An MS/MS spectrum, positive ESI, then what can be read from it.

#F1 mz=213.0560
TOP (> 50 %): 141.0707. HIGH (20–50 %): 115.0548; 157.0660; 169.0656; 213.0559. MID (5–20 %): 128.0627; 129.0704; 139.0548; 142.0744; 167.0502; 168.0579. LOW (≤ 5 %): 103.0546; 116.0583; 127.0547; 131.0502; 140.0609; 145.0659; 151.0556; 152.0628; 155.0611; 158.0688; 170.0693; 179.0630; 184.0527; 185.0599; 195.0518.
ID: The ion is C13H9O3+. Retention 4.6 min.
Peak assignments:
  115.0548: C9H7+ (loss of C4H2O3)
  129.0704: C10H9+ (loss of C3O3)
  139.0548: C11H7+ (loss of C2H2O3)
  141.0707: C11H9+ (loss of C2O3)
  157.0660: C11H9O+ (loss of C2O2)
  167.0502: C12H7O+ (loss of CH2O2)
  169.0656: C12H9O+ (loss of CO2)
  213.0559: C13H9O3+ precursor

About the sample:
Organism: Ceratotherium simum simum
Acquired on: maXis
Preparation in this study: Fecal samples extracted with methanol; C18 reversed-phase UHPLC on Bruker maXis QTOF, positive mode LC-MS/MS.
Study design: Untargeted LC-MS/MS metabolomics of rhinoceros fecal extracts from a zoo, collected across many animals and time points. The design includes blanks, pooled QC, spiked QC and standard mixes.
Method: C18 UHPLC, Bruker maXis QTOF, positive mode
Material: feces
Extract: methanol
Study: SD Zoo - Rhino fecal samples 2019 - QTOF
Tags: rhino, transition, fecal metabolome
